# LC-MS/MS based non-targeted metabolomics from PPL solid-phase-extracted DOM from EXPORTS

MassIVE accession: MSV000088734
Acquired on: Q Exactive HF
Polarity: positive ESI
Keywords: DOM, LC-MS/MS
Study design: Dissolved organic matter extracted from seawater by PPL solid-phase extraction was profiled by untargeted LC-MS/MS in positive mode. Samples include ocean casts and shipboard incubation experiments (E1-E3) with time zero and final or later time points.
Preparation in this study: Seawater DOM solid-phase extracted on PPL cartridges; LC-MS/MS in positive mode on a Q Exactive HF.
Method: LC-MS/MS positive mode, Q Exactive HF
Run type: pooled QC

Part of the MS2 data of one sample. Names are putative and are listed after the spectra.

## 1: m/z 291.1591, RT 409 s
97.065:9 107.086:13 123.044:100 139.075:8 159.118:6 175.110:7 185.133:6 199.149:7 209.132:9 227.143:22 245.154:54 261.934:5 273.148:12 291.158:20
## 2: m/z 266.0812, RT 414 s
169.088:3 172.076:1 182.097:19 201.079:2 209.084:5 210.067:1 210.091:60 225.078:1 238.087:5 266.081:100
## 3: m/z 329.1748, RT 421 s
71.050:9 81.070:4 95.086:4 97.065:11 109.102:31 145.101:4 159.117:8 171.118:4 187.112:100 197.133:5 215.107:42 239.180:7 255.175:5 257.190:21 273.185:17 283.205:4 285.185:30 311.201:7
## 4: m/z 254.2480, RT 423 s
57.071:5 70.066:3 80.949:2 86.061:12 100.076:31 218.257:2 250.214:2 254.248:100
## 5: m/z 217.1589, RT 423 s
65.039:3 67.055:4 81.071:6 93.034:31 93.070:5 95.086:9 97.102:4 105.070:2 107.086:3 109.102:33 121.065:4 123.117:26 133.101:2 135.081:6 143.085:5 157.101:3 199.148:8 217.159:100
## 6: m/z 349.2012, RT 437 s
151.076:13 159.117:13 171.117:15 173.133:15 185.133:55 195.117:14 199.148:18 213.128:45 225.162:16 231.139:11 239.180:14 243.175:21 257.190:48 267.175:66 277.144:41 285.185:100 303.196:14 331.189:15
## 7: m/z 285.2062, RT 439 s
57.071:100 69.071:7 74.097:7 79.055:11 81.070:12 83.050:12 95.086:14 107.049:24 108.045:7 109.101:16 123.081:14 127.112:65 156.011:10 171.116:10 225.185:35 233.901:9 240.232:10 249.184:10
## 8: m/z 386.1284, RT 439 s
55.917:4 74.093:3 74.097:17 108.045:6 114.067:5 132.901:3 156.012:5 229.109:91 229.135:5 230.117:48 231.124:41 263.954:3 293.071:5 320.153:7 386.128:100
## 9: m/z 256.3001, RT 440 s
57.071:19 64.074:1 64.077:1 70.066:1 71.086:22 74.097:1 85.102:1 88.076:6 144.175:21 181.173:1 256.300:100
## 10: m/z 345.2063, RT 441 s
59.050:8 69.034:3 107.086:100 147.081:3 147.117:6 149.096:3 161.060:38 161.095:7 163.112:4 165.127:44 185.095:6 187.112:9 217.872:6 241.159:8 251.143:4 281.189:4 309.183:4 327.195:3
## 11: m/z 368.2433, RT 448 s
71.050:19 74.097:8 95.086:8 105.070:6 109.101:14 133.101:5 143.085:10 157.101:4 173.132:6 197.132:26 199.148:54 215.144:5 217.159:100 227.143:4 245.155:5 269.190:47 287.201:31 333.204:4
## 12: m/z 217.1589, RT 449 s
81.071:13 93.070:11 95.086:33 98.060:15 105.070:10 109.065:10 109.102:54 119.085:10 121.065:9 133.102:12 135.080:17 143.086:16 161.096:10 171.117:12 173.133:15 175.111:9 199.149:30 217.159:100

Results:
1 (291.1591): C17H23O4+; most likely C17H22O4 as [M+H]+. No structure assigned.
Candidates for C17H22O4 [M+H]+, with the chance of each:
- CC1(C(=O)O)CCCC2(C)C3CCC(=O)C=C3C(=O)CC12 11%
- none of these 89%
Peaks:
- 291.158 = precursor
- 245.154 = C16H21O2+ (loss of CH2O2)
- 209.132 = C16H17+ (loss of CH6O4)
- 199.149 = C15H19+ (loss of C2H4O4)
- 185.133 = C14H17+
- 159.118 = C12H15+
- 139.075 = C8H11O2+
- 123.044 = C7H7O2+
- 107.086 = C8H11+
- 97.065 = C6H9O+
2 (266.0812): Composition C16H12NO3+; not identified further.
Peaks:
- 266.081 = precursor
- 238.087 = C15H12NO2+ (loss of CO)
- 210.091 = C14H12NO+ (loss of C2O2)
- 182.097 = C13H12N+ (loss of C3O3)
3 (329.1748): Composition C20H25O4+; not identified further.
Peaks:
- 273.185 = C18H25O2+ (loss of C2O2)
- 257.190 = C18H25O+ (loss of C2O3)
- 255.175 = C18H23O+ (loss of C2H2O3)
- 239.180 = C18H23+ (loss of C2H2O4)
- 215.107 = C14H15O2+
- 197.133 = C15H17+
- 187.112 = C13H15O+
- 171.118 = C13H15+
- 159.117 = C12H15+
- 145.101 = C11H13+
- 109.102 = C8H13+
- 97.065 = C6H9O+
- 95.086 = C7H11+
- 81.070 = C6H9+
- 71.050 = C4H7O+
4 (254.2480): Composition C16H32NO+; not identified further. Estimated probability 0.99.
Peaks:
- 254.248 = precursor
- 100.076 = C5H10NO+
- 86.061 = C4H8NO+
- 70.066 = C4H8N+
- 57.071 = C4H9+
5 (217.1589): Composition C15H21O+; not identified further.
Peaks:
- 217.159 = precursor
- 199.148 = C15H19+ (loss of H2O)
- 157.101 = C12H13+ (loss of C3H8O)
- 143.085 = C11H11+ (loss of C4H10O)
- 135.081 = C9H11O+ (loss of C6H10)
- 133.101 = C10H13+ (loss of C5H8O)
- 123.117 = C9H15+ (loss of C6H6O)
- 121.065 = C8H9O+ (loss of C7H12)
- 109.102 = C8H13+
- 107.086 = C8H11+
- 105.070 = C8H9+
- 97.102 = C7H13+
- 95.086 = C7H11+
- 93.070 = C7H9+
- 93.034 = C6H5O+
- 81.071 = C6H9+
- 67.055 = C5H7+
- 65.039 = C5H5+
6 (349.2012): C20H29O5+; most likely C20H28O5 as [M+H]+. No structure assigned.
Peaks:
- 303.196 = C19H27O3+ (loss of CH2O2)
- 285.185 = C19H25O2+ (loss of CH2O2 + H2O)
- 277.144 = C16H21O4+ (loss of C4H8O)
- 267.175 = C19H23O+ (loss of CH6O4)
- 257.190 = C18H25O+ (loss of C2H4O4)
- 243.175 = C17H23O+
- 239.180 = C18H23+
- 231.139 = C15H19O2+
- 213.128 = C15H17O+
- 199.148 = C15H19+
- 185.133 = C14H17+
- 173.133 = C13H17+
- 171.117 = C13H15+
- 159.117 = C12H15+
- 151.076 = C9H11O2+
7 (285.2062): Composition C16H29O4+; not identified further.
Peaks:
- 225.185 = C14H25O2+ (loss of C2H4O2)
- 127.112 = C8H15O+
- 123.081 = C8H11O+
- 109.101 = C8H13+
- 107.049 = C7H7O+
- 95.086 = C7H11+
- 83.050 = C5H7O+
- 81.070 = C6H9+
- 79.055 = C6H7+
- 69.071 = C5H9+
- 57.071 = C4H9+
8 (386.1284): C18H20N5O3S+; most likely C18H19N5O3S as [M+H]+. No structure assigned.
Candidates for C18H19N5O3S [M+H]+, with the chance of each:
- Nc1ccc(S(=O)(=O)Nc2nc3ccccc3nc2N2CCOCC2)cc1 11%
- none of these 89%
Peaks:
- 386.128 = precursor
- 293.071 = C12H13N4O3S+ (loss of C6H7N)
- 231.124 = C12H15N4O+
- 230.117 = C12H14N4O+•
- 229.135 = C14H17N2O+
- 229.109 = C12H13N4O+
- 156.012 = C6H6NO2S+
- 114.067 = C4H8N3O+
- 108.045 = C6H6NO+
- 74.097 = C4H12N+
9 (256.3001): Composition C17H38N+; not identified further.
Peaks:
- 256.300 = precursor
- 144.175 = C9H22N+
- 85.102 = C6H13+
- 71.086 = C5H11+
- 57.071 = C4H9+
10 (345.2063): Composition C21H29O4+; not identified further. Estimated probability 0.99.
Peaks:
- 241.159 = C17H21O+
- 187.112 = C13H15O+
- 165.127 = C11H17O+
- 161.060 = C10H9O2+
- 147.117 = C11H15+
- 107.086 = C8H11+
- 59.050 = C3H7O+
11 (368.2433): Formula only (level 4): ion C20H34NO5+; adduct uncertain.
Peaks:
- 287.201 = C19H27O2+ (loss of CH7NO3)
- 269.190 = C19H25O+ (loss of CH9NO4)
- 217.159 = C15H21O+
- 199.148 = C15H19+
- 197.132 = C15H17+
- 173.132 = C13H17+
- 157.101 = C12H13+
- 143.085 = C11H11+
- 133.101 = C10H13+
- 109.101 = C8H13+
- 105.070 = C8H9+
- 95.086 = C7H11+
- 71.050 = C4H7O+
12 (217.1589): Composition C15H21O+; not identified further. May be an in-source fragment of 11.
Peaks:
- 217.159 = precursor
- 199.149 = C15H19+ (loss of H2O)
- 175.111 = C12H15O+ (loss of C3H6)
- 173.133 = C13H17+ (loss of C2H4O)
- 171.117 = C13H15+ (loss of C2H6O)
- 161.096 = C11H13O+ (loss of C4H8)
- 143.086 = C11H11+ (loss of C4H10O)
- 135.080 = C9H11O+ (loss of C6H10)
- 133.102 = C10H13+ (loss of C5H8O)
- 121.065 = C8H9O+ (loss of C7H12)
- 119.085 = C9H11+ (loss of C6H10O)
- 109.102 = C8H13+
- 109.065 = C7H9O+
- 105.070 = C8H9+
- 95.086 = C7H11+
- 93.070 = C7H9+
- 81.071 = C6H9+
